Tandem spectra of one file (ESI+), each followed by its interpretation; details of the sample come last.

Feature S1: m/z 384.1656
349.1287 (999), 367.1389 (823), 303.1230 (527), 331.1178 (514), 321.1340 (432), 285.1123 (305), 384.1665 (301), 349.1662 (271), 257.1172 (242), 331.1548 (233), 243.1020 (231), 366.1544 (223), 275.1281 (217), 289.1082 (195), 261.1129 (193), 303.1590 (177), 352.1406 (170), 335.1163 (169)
Composition C18H26NO8+; not identified further. Confidence 1.00. It comes off at 253 s.

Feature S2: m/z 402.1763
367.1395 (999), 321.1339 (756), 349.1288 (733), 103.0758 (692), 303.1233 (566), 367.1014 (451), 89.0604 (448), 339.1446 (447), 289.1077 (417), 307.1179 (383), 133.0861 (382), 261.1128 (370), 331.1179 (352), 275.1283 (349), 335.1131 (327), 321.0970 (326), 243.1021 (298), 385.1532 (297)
Assigned ions: 367.1395 C18H23O8+, 321.1339 C17H21O6+. Ion C18H28NO9+, likely [M+NH4]+ of C18H24O9; structure open. Confidence 0.95. It comes off at 255 s.

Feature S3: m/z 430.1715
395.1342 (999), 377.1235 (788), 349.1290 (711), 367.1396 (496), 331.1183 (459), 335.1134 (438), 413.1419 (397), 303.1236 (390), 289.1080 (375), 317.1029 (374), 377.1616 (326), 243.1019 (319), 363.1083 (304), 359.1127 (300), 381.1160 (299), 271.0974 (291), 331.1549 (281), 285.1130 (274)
Ion C19H28NO10+, likely [M+NH4]+ of C19H24O10; structure open. Confidence 0.98. It comes off at 256 s.

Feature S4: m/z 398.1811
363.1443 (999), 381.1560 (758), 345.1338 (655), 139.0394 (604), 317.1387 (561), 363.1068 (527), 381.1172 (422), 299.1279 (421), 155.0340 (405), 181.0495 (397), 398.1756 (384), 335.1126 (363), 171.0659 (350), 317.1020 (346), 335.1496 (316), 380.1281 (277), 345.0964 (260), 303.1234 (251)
Ion C19H28NO8+, likely [M+NH4]+ of C19H24O8; structure open. Confidence 0.99. It comes off at 255 s.

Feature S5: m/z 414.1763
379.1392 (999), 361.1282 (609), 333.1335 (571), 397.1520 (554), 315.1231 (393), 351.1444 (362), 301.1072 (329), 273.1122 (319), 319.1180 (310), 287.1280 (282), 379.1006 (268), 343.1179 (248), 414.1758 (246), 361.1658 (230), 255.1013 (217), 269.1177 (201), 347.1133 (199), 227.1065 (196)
Ion C19H28NO9+, likely [M+NH4]+ of C19H24O9; structure open. Confidence 0.99. It comes off at 253 s.

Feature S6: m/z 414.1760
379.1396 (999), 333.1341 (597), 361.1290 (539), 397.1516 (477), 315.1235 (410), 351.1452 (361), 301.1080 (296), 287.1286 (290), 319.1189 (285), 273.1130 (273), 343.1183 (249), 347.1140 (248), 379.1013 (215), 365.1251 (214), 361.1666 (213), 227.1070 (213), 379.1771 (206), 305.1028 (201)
Ion C19H28NO9+, likely [M+NH4]+ of C19H24O9; structure open. Confidence 0.98. It comes off at 259 s.

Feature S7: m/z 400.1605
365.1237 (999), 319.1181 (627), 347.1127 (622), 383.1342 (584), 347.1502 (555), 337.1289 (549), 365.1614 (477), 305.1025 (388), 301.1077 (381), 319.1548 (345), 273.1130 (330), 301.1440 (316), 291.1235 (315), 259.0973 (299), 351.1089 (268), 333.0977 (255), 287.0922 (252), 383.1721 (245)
Ion C18H26NO9+, likely [M+NH4]+ of C18H22O9; structure open. Confidence 0.98. It comes off at 255 s.

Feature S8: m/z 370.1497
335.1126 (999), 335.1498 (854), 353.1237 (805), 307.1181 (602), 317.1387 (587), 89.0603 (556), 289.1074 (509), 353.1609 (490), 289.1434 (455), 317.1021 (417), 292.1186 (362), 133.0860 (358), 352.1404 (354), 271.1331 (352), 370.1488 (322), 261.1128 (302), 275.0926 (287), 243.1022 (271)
Composition C17H24NO8+; not identified further. Confidence 0.99. It comes off at 254 s.

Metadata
Source given for the study: environmental samples
Acquired on: Q Exactive
Sample: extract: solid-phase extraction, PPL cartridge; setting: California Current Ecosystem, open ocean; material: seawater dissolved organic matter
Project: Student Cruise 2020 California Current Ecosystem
